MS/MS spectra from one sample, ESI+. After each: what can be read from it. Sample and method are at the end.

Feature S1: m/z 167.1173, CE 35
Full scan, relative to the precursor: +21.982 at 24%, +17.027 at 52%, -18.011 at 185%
56.9644	9
66.9791	7
84.9593	22
96.0677	60
97.0391	9	C4H5N2O+ (C5H10 lost)
97.0757	10	C5H9N2+ (C4H6O lost)
107.0598	9	C6H7N2+ (C3H8O lost)
109.0755	73	C6H9N2+ (C3H6O lost)
149.1069	7	C9H13N2+ (H2O lost)
167.1172	100	C9H15N2O+ precursor
Result: Ion formula C9H15N2O+; adduct and structure open. RT = 204 s

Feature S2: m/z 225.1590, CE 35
109.0759	5	C6H9N2+
123.0913	5	C7H11N2+
124.0990	8
151.0861	12	C8H11N2O+ (C4H10O lost)
152.1302	9
160.1879	4
179.1531	11	C11H19N2+ (CH2O2 lost)
182.1089	5
207.1484	35	C12H19N2O+ (H2O lost)
225.1591	100	C12H21N2O2+ precursor
Result: Likely formula C12H20N2O2 ([M+H]+, ion C12H21N2O2+). RT = 189 s

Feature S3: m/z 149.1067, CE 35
55.0540	8	C4H7+ (C5H6N2 lost)
65.0382	11	C5H5+ (C4H8N2 lost)
82.0648	7	C5H8N+ (C4H5N lost)
91.0538	19	C7H7+ (C2H6N2 lost)
106.0645	5	C7H8N+ (C2H5N lost)
108.0439	7
121.0280	5
121.0755	8	C7H9N2+ (C2H4 lost)
126.0547	6
149.1068	100	C9H13N2+ precursor
Result: Ion formula C9H13N2+; adduct and structure open. RT = 204 s.
Ranked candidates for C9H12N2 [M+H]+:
- benzyl(ethyl)diazene, CCN=NCc1ccccc1 (0.05)
- 7-Methyl-1,2,3,4-tetrahydro-1,8-naphthyridine, Cc1ccc2c(n1)NCCC2 (0.05)
- something else (0.90)

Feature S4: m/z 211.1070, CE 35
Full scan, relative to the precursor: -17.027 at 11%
55.0539	10	C4H7+
70.0648	26	C4H8N+
81.0696	11	C6H9+
82.0648	11	C5H8N+
86.0596	25	C4H8NO+
98.0597	13	C5H8NO+
114.0544	13	C5H8NO2+ (C5H7NO lost)
165.1013	18	C9H13N2O+ (CH2O2 lost)
193.0967	11	C10H13N2O2+ (H2O lost)
211.1071	100	C10H15N2O3+ precursor
Result: Ion formula C10H15N2O3+; adduct and structure open. RT = 190 s.
Ranked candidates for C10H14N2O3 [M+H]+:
- Pelopurin A, O=C1C2CCCN2C(=O)C2(O)CCCN12 (0.31)
- Cyclic-Pro-hyp, O=C1C2CC(O)CN2C(=O)C2CCCN12 (0.30)
- something else (0.39)

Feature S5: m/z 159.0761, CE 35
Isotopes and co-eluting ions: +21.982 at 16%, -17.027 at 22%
55.0175	35	C3H3O+
55.0539	22	C4H7+
56.0492	50	C3H6N+
65.0533	14
70.0647	25	C4H8N+ (C2H3NO3 lost)
77.9230	13
98.0596	100	C5H8NO+ (CH3NO2 lost)
Result: Ion formula C6H11N2O3+; adduct and structure open. RT = 192 s.
Ranked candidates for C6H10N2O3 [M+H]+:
- (5-oxopyrrolidin-2-yl)methylcarbamic acid, O=C(O)NCC1CCC(=O)N1 (0.08)
- 3-(2-oxo-1,3-oxazolidin-5-yl)propanamide, NC(=O)CCC1CNC(=O)O1 (0.05)
- (6-oxopiperidin-3-yl)carbamic acid, O=C(O)NC1CCC(=O)NC1 (0.03)
- something else (0.84)

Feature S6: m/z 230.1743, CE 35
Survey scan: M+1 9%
54.9226	2
56.0043	2
60.0804	7	C3H10N+
67.0538	3	C5H7+
81.0694	14	C6H9+
85.0643	36	C5H9O+
141.0330	2
173.0466	3
205.1210	2
230.1742	100	C12H24NO3+ precursor
Result: Ion formula C12H24NO3+; adduct and structure open. RT = 200 s

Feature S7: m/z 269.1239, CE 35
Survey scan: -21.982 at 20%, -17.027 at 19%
70.0648	100	C4H8N+
70.9248	6
91.9040	7
99.0547	10	C4H7N2O+
127.0495	13	C5H7N2O2+
128.0702	16	C6H10NO2+
131.9680	7
224.1027	9	C10H14N3O3+ (CH3NO lost)
267.1836	6
Result: Likely formula C11H16N4O4 ([M+H]+, ion C11H17N4O4+). Class: Carboxylic acids and derivatives. RT = 192 s.
Ranked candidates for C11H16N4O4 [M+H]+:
- CN1CC(=O)N(CC(=O)N2CCCC2C(N)=O)C1=O (in silico) (0.16)
- something else (0.84)

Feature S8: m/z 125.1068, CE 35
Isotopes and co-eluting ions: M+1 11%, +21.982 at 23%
56.0492	22	C3H6N+ (C4H7N lost)
68.0491	10	C4H6N+ (C3H7N lost)
70.0647	13	C4H8N+ (C3H5N lost)
80.0492	5	C5H6N+ (C2H7N lost)
82.0647	5	C5H8N+ (C2H5N lost)
84.0802	9	C5H10N+ (C2H3N lost)
97.0755	7	C5H9N2+ (C2H4 lost)
98.0963	8	C6H12N+ (HCN lost)
107.0595	7
125.1068	100	C7H13N2+ precursor
Result: Ion formula C7H13N2+; adduct and structure open. RT = 201 s

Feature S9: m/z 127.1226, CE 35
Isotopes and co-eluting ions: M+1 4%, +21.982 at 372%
55.0539	12	C4H7+ (C3H8N2 lost)
55.9446	3
56.0491	7	C3H6N+ (C4H9N lost)
72.0803	5	C4H10N+ (C3H5N lost)
81.0443	6
82.0647	10	C5H8N+ (C2H7N lost)
84.0804	6	C5H10N+ (C2H5N lost)
85.0755	16	C4H9N2+ (C3H6 lost)
110.0958	4	C7H12N+ (NH3 lost)
127.1224	100	C7H15N2+ precursor
Result: Likely formula C7H14N2 ([M+H]+, ion C7H15N2+). RT = 194 s

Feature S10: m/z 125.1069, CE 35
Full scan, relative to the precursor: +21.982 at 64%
67.0538	5	C5H7+ (C2H6N2 lost)
70.0648	15	C4H8N+ (C3H5N lost)
80.0492	10	C5H6N+ (C2H7N lost)
83.0599	6	C4H7N2+ (C3H6 lost)
84.0805	8	C5H10N+ (C2H3N lost)
88.9489	6
107.0602	8
109.0757	7	C6H9N2+ (CH4 lost)
110.0833	11
125.1068	100	C7H13N2+ precursor
Result: Ion formula C7H13N2+; adduct and structure open. RT = 205 s

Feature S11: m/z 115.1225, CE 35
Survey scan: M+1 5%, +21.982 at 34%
56.0492	11	C3H6N+ (C3H9N lost)
57.0696	25	C4H9+ (C2H6N2 lost)
70.0648	40	C4H8N+ (C2H7N lost)
72.0679	7
84.0803	10	C5H10N+ (CH5N lost)
85.0757	7	C4H9N2+ (C2H6 lost)
86.0596	4
86.0835	6
98.0960	41	C6H12N+ (NH3 lost)
115.1224	100	C6H15N2+ precursor
Result: Likely formula C6H14N2 ([M+H]+, ion C6H15N2+). Class: Organonitrogen compounds. RT = 191 s.
Ranked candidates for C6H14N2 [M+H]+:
- hexan-2-ylidenehydrazine, CCCCC(C)=NN (0.10)
- N'-methylpentanimidamide, CCCCC(N)=NC (0.03)
- 3-methylpentan-2-ylidenehydrazine, CCC(C)C(C)=NN (0.03)
- something else (0.84)

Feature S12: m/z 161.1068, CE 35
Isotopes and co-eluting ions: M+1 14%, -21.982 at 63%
91.0537	6	C7H7+ (C3H6N2 lost)
100.0752	5
103.0537	19	C8H7+ (C2H6N2 lost)
115.0538	5	C9H7+ (CH6N2 lost)
120.0802	26	C8H10N+ (C2H3N lost)
130.0647	4	C9H8N+ (CH5N lost)
144.0802	32	C10H10N+ (NH3 lost)
145.0754	6	C9H9N2+ (CH4 lost)
146.0831	12	C9H10N2+•
161.1067	100	C10H13N2+ precursor
Result: Ion formula C10H13N2+; adduct and structure open. RT = 191 s

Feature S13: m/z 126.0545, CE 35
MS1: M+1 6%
53.0383	7	C4H5+ (C2H3NO2 lost)
54.0335	4	C3H4N+ (C3H4O2 lost)
56.0492	5	C3H6N+ (C3H2O2 lost)
70.0647	15	C4H8N+ (C2O2 lost)
71.0124	6	C3H3O2+ (C3H5N lost)
80.0491	5	C5H6N+ (CH2O2 lost)
81.0331	6	C5H5O+ (CH3NO lost)
98.0595	8	C5H8NO+ (CO lost)
108.0439	5	C6H6NO+ (H2O lost)
126.0544	100	C6H8NO2+ precursor
Result: Ion formula C6H8NO2+; adduct and structure open. RT = 197 s

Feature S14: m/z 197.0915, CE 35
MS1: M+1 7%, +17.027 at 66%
70.0647	31	C4H8N+
98.0595	100	C5H8NO+ (C4H5NO2 lost)
126.0543	22	C6H8NO2+ (C3H5NO lost)
151.0858	7	C8H11N2O+ (CH2O2 lost)
197.0914	12	C9H13N2O3+ precursor
Result: Ion formula C9H13N2O3+; adduct and structure open. RT = 199 s.
Ranked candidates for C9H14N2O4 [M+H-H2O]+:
- 2-[[2-(2-oxopyrrolidin-1-yl)acetyl]amino]propanoic acid, CC(NC(=O)CN1CCCC1=O)C(=O)O (0.23)
- something else (0.77)

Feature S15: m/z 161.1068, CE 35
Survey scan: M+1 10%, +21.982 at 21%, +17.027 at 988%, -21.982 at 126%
70.9569	4
91.0538	7	C7H7+ (C3H6N2 lost)
115.0535	6	C9H7+ (CH6N2 lost)
117.0564	4	C8H7N+•
117.0695	7	C9H9+ (CH4N2 lost)
128.8806	4
132.0803	13	C9H10N+ (CH3N lost)
144.0802	13	C10H10N+ (NH3 lost)
147.0868	4
161.1067	100	C10H13N2+ precursor
Result: Ion formula C10H13N2+; adduct and structure open. RT = 194 s

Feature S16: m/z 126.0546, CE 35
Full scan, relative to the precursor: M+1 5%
53.0383	9	C4H5+ (C2H3NO2 lost)
54.0336	3	C3H4N+ (C3H4O2 lost)
56.0491	6	C3H6N+ (C3H2O2 lost)
70.0648	5	C4H8N+ (C2O2 lost)
71.0124	10	C3H3O2+ (C3H5N lost)
80.0491	4	C5H6N+ (CH2O2 lost)
81.0331	5	C5H5O+ (CH3NO lost)
98.0596	2	C5H8NO+ (CO lost)
108.0439	5	C6H6NO+ (H2O lost)
126.0544	100	C6H8NO2+ precursor
Result: Ion formula C6H8NO2+; adduct and structure open. RT = 200 s

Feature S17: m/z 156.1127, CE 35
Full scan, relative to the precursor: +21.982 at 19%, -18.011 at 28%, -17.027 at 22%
58.0648	35	C3H8N+ (C4H6N2O lost)
69.0695	12	C5H9+ (C2H5N3O lost)
70.0647	8	C4H8N+ (C3H6N2O lost)
80.9183	7
84.0803	10	C5H10N+ (C2H4N2O lost)
86.0960	100	C5H12N+ (C2H2N2O lost)
111.0912	12	C6H11N2+ (CH3NO lost)
121.1298	8
128.1178	10	C6H14N3+ (CO lost)
156.1124	29	C7H14N3O+ precursor
Result: Likely formula C7H13N3O ([M+H]+, ion C7H14N3O+). RT = 205 s.
Ranked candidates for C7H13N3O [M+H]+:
- 2-amino-4-butan-2-yl-1,4-dihydroimidazol-5-one, CCC(C)C1N=C(N)NC1=O (0.12)
- something else (0.88)

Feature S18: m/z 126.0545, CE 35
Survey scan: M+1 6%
53.0383	8	C4H5+ (C2H3NO2 lost)
54.0336	4	C3H4N+ (C3H4O2 lost)
55.0539	3	C4H7+ (C2HNO2 lost)
56.0492	6	C3H6N+ (C3H2O2 lost)
70.0647	4	C4H8N+ (C2O2 lost)
71.0123	5	C3H3O2+ (C3H5N lost)
80.0491	5	C5H6N+ (CH2O2 lost)
81.0331	6	C5H5O+ (CH3NO lost)
108.0439	7	C6H6NO+ (H2O lost)
126.0544	100	C6H8NO2+ precursor
Result: Ion formula C6H8NO2+; adduct and structure open. RT = 190 s

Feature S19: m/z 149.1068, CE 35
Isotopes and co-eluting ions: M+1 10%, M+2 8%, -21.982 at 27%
55.0539	10	C4H7+ (C5H6N2 lost)
65.0382	4	C5H5+ (C4H8N2 lost)
82.0647	9	C5H8N+ (C4H5N lost)
91.0538	70	C7H7+ (C2H6N2 lost)
92.0490	4	C6H6N+ (C3H7N lost)
105.0693	2
117.0569	3
121.0756	3	C7H9N2+ (C2H4 lost)
132.0802	10	C9H10N+ (NH3 lost)
149.1067	100	C9H13N2+ precursor
Result: Ion formula C9H13N2+; adduct and structure open. RT = 201 s.
Ranked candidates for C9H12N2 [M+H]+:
- benzyl(ethyl)diazene, CCN=NCc1ccccc1 (0.05)
- 7-Methyl-1,2,3,4-tetrahydro-1,8-naphthyridine, Cc1ccc2c(n1)NCCC2 (0.05)
- something else (0.90)

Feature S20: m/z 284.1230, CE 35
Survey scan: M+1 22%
68.0492	16	C4H6N+
73.0283	13	C3H5O2+
86.0596	60	C4H8NO+
102.0400	14
114.0544	100	C5H8NO2+
128.0699	28	C6H10NO2+
142.0491	44	C6H8NO3+
171.0756	14	C7H11N2O3+
199.0704	16	C8H11N2O4+ (C4H7NO lost)
266.1121	27	C12H16N3O4+ (H2O lost)
Result: Likely formula C12H17N3O5 ([M+H]+, ion C12H18N3O5+). Class: Carboxylic acids and derivatives. RT = 191 s.
Ranked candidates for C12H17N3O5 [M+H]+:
- O=CN1CC(O)CC1C(=O)NCC(=O)N1CCCC1=O (in silico) (0.08)
- O=C1NCC(=O)N2CC(O)CC2C(=O)N2CC(O)CC12 (in silico) (0.03)
- something else (0.89)

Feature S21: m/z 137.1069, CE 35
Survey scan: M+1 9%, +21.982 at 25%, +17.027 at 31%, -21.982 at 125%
63.9601	4
68.0492	5	C4H6N+ (C4H7N lost)
70.0647	5	C4H8N+ (C4H5N lost)
82.0648	7	C5H8N+ (C3H5N lost)
96.0803	6	C6H10N+ (C2H3N lost)
97.9736	4
109.0754	17	C6H9N2+ (C2H4 lost)
122.0832	10	C7H10N2+•
132.8473	5
137.1067	100	C8H13N2+ precursor
Result: Ion formula C8H13N2+; adduct and structure open. RT = 193 s

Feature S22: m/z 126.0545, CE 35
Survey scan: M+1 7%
53.0383	8	C4H5+ (C2H3NO2 lost)
54.0335	5	C3H4N+ (C3H4O2 lost)
55.0539	4	C4H7+ (C2HNO2 lost)
56.0492	6	C3H6N+ (C3H2O2 lost)
70.0648	5	C4H8N+ (C2O2 lost)
71.0124	7	C3H3O2+ (C3H5N lost)
81.0331	6	C5H5O+ (CH3NO lost)
108.0440	5	C6H6NO+ (H2O lost)
109.0279	3	C6H5O2+ (NH3 lost)
126.0545	100	C6H8NO2+ precursor
Result: Ion formula C6H8NO2+; adduct and structure open. RT = 206 s

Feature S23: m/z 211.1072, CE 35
70.0647	100	C4H8N+
112.0750	69	C6H10NO+ (C4H5NO2 lost)
125.1066	36	C7H13N2+ (C3H2O3 lost)
140.0698	25	C7H10NO2+ (C3H5NO lost)
142.1518	24
168.8867	25
211.1069	52	C10H15N2O3+ precursor
Result: Ion formula C10H15N2O3+; adduct and structure open. Class: Carboxylic acids and derivatives. RT = 196 s.
Ranked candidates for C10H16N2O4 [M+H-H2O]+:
- CC(=O)N1CCCC1C(=O)NC(C)C(=O)O (in silico) (0.15)
- something else (0.85)

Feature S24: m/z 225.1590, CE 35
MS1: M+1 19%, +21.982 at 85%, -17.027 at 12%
82.0522	9
95.0599	13	C5H7N2+
96.0677	22
98.0596	10	C5H8NO+
109.0756	14	C6H9N2+
179.0810	11
179.1535	19	C11H19N2+ (CH2O2 lost)
207.0759	9
207.1484	100	C12H19N2O+ (H2O lost)
225.1590	92	C12H21N2O2+ precursor
Result: Likely formula C12H20N2O2 ([M+H]+, ion C12H21N2O2+). RT = 198 s.
Ranked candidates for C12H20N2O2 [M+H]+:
- 8-(1-methylimidazol-2-yl)octanoic acid, Cn1ccnc1CCCCCCCC(=O)O (0.15)
- something else (0.85)

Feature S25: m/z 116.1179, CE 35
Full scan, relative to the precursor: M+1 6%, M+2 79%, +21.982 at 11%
51.0548	3
57.0696	40	C4H9+ (CH5N3 lost)
60.0553	39
70.0648	20	C4H8N+ (CH6N2 lost)
74.0960	16	C4H12N+ (CH2N2 lost)
99.0910	8	C5H11N2+ (NH3 lost)
116.1177	100	C5H14N3+ precursor
Result: Likely formula C5H13N3 ([M+H]+, ion C5H14N3+). Class: Organonitrogen compounds. RT = 205 s.
Ranked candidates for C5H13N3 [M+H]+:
- 2-butylguanidine, CCCCN=C(N)N (0.22)
- something else (0.78)

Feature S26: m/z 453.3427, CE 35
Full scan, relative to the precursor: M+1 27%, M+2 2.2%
100.1115	21	C6H14N+
128.0699	2	C6H10NO2+
182.1531	9	C11H20NO+
209.1639	16	C12H21N2O+
210.1479	14	C12H20NO2+
226.1903	5	C12H24N3O+
326.2787	3	C18H36N3O2+
336.2268	6	C18H30N3O3+
435.3317	23	C24H43N4O3+ (H2O lost)
453.3424	100	C24H45N4O4+ precursor
Result: Ion formula C24H45N4O4+; adduct and structure open. Class: Lactams. RT = 205 s

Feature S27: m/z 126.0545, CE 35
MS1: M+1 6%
53.0383	7	C4H5+ (C2H3NO2 lost)
54.0335	3	C3H4N+ (C3H4O2 lost)
56.0492	6	C3H6N+ (C3H2O2 lost)
70.0648	6	C4H8N+ (C2O2 lost)
71.0124	7	C3H3O2+ (C3H5N lost)
80.0491	4	C5H6N+ (CH2O2 lost)
81.0331	6	C5H5O+ (CH3NO lost)
108.0439	6	C6H6NO+ (H2O lost)
109.0280	3	C6H5O2+ (NH3 lost)
126.0544	100	C6H8NO2+ precursor
Result: Ion formula C6H8NO2+; adduct and structure open. RT = 194 s

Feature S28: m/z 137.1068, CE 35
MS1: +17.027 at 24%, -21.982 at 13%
55.0825	4
68.0491	5	C4H6N+ (C4H7N lost)
71.0202	4
95.0600	17	C5H7N2+ (C3H6 lost)
96.0680	6
96.0801	8	C6H10N+ (C2H3N lost)
122.0837	6	C7H10N2+•
137.1068	100	C8H13N2+ precursor
Result: Ion formula C8H13N2+; adduct and structure open. RT = 202 s

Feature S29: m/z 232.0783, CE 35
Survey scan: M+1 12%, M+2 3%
107.0486	2	C7H7O+
119.0486	1	C8H7O+
133.9186	1
150.0127	2	C8H6OS+•
163.0208	2	C9H7OS+ (C4H7N lost)
190.0314	18	C10H8NOS+ (C3H6 lost)
191.0392	7	C10H9NOS+•
199.0982	1
204.0465	1	C11H10NOS+ (C2H4 lost)
232.0782	100	C13H14NOS+ precursor
Result: Ion formula C13H14NOS+; adduct and structure open. RT = 191 s

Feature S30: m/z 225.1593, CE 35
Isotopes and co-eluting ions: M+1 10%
95.0597	4	C5H7N2+
109.0754	6	C6H9N2+
123.0911	5	C7H11N2+
124.0989	13
137.1068	6	C8H13N2+ (C4H8O2 lost)
150.1148	5
165.1377	4	C10H17N2+ (C2H4O2 lost)
179.1535	23	C11H19N2+ (CH2O2 lost)
207.1484	58	C12H19N2O+ (H2O lost)
225.1589	100	C12H21N2O2+ precursor
Result: Likely formula C12H20N2O2 ([M+H]+, ion C12H21N2O2+). RT = 192 s

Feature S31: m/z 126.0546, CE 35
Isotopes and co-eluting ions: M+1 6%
53.0383	8	C4H5+ (C2H3NO2 lost)
54.0336	3	C3H4N+ (C3H4O2 lost)
56.0492	6	C3H6N+ (C3H2O2 lost)
70.0647	3	C4H8N+ (C2O2 lost)
71.0124	8	C3H3O2+ (C3H5N lost)
80.0490	4	C5H6N+ (CH2O2 lost)
81.0331	6	C5H5O+ (CH3NO lost)
98.0597	3	C5H8NO+ (CO lost)
108.0438	5	C6H6NO+ (H2O lost)
126.0544	100	C6H8NO2+ precursor
Result: Ion formula C6H8NO2+; adduct and structure open. RT = 203 s

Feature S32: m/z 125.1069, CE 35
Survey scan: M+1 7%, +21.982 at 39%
53.0383	5	C4H5+ (C3H8N2 lost)
56.0492	11	C3H6N+ (C4H7N lost)
68.0491	15	C4H6N+ (C3H7N lost)
70.0648	8	C4H8N+ (C3H5N lost)
80.0492	6	C5H6N+ (C2H7N lost)
82.0649	6	C5H8N+ (C2H5N lost)
84.0804	8	C5H10N+ (C2H3N lost)
96.0804	9	C6H10N+ (CH3N lost)
108.0803	12	C7H10N+ (NH3 lost)
125.1068	100	C7H13N2+ precursor
Result: Ion formula C7H13N2+; adduct and structure open. RT = 198 s

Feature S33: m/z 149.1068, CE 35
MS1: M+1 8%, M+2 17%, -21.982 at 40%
55.0539	6	C4H7+ (C5H6N2 lost)
65.0383	7	C5H5+ (C4H8N2 lost)
80.0491	3	C5H6N+ (C4H7N lost)
82.0647	7	C5H8N+ (C4H5N lost)
91.0538	60	C7H7+ (C2H6N2 lost)
94.0648	5	C6H8N+ (C3H5N lost)
108.0439	6
121.0758	3	C7H9N2+ (C2H4 lost)
132.0800	6	C9H10N+ (NH3 lost)
149.1068	100	C9H13N2+ precursor
Result: Ion formula C9H13N2+; adduct and structure open. RT = 198 s.
Ranked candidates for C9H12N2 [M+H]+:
- benzyl(ethyl)diazene, CCN=NCc1ccccc1 (0.05)
- 7-Methyl-1,2,3,4-tetrahydro-1,8-naphthyridine, Cc1ccc2c(n1)NCCC2 (0.05)
- something else (0.90)

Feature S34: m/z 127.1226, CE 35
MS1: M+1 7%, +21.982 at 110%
55.0539	17	C4H7+ (C3H8N2 lost)
69.0695	19	C5H9+ (C2H6N2 lost)
79.0539	13
83.0601	4	C4H7N2+ (C3H8 lost)
84.0803	4	C5H10N+ (C2H5N lost)
85.0756	38	C4H9N2+ (C3H6 lost)
96.0803	55	C6H10N+ (CH5N lost)
97.0755	4	C5H9N2+ (C2H6 lost)
110.0961	5	C7H12N+ (NH3 lost)
127.1224	100	C7H15N2+ precursor
Result: Likely formula C7H14N2 ([M+H]+, ion C7H15N2+). Class: Organonitrogen compounds. RT = 203 s

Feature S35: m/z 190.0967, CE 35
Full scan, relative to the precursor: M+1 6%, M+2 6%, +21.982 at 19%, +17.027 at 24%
103.0538	8	C8H7+ (C2H5N3O lost)
120.0803	100	C8H10N+ (C2H2N2O lost)
129.1545	4
131.8245	5
162.1021	7	C9H12N3+ (CO lost)
190.0967	26	C10H12N3O+ precursor
Result: Likely formula C10H11N3O ([M+H]+, ion C10H12N3O+). RT = 202 s.
Ranked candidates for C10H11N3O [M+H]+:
- 2-amino-4-benzyl-1,4-dihydroimidazol-5-one, NC1=NC(Cc2ccccc2)C(=O)N1 (0.13)
- something else (0.87)

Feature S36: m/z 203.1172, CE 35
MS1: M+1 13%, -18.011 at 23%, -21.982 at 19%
67.0038	1
109.0754	6	C6H9N2+ (C6H6O lost)
132.0437	3	C8H6NO+ (C4H9N lost)
134.0595	2	C8H8NO+ (C4H7N lost)
149.0704	2	C8H9N2O+ (C4H6 lost)
161.0702	5	C9H9N2O+ (C3H6 lost)
203.1171	100	C12H15N2O+ precursor
Result: Ion formula C12H15N2O+; adduct and structure open. RT = 197 s

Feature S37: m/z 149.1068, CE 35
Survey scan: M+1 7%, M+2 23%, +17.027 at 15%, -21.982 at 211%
65.0383	11	C5H5+ (C4H8N2 lost)
80.0492	6	C5H6N+ (C4H7N lost)
91.0538	100	C7H7+ (C2H6N2 lost)
105.0694	10	C8H9+ (CH4N2 lost)
108.0439	15
121.0280	7
126.0544	11
131.0598	4
132.0805	12	C9H10N+ (NH3 lost)
149.1068	75	C9H13N2+ precursor
Result: Ion formula C9H13N2+; adduct and structure open. RT = 190 s.
Ranked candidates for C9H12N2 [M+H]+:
- benzyl(ethyl)diazene, CCN=NCc1ccccc1 (0.05)
- 7-Methyl-1,2,3,4-tetrahydro-1,8-naphthyridine, Cc1ccc2c(n1)NCCC2 (0.05)
- something else (0.90)

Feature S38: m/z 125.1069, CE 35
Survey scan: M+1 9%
56.0491	5	C3H6N+ (C4H7N lost)
68.0491	6	C4H6N+ (C3H7N lost)
69.0444	4	C3H5N2+ (C4H8 lost)
70.0648	6	C4H8N+ (C3H5N lost)
83.0599	7	C4H7N2+ (C3H6 lost)
84.0803	4	C5H10N+ (C2H3N lost)
85.0756	4	C4H9N2+ (C3H4 lost)
95.0600	4	C5H7N2+ (C2H6 lost)
98.0960	7	C6H12N+ (HCN lost)
125.1068	100	C7H13N2+ precursor
Result: Ion formula C7H13N2+; adduct and structure open. RT = 194 s

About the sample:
Species: Homo sapiens
Instrument: Obitrap ID-X Tribrid
This injection: method: HILIC, positive ESI, metabolomics; material: tibial bone; decomposition stage: Skeletonised; time: 219 days post-mortem; clinical group: deceased body donor
Study: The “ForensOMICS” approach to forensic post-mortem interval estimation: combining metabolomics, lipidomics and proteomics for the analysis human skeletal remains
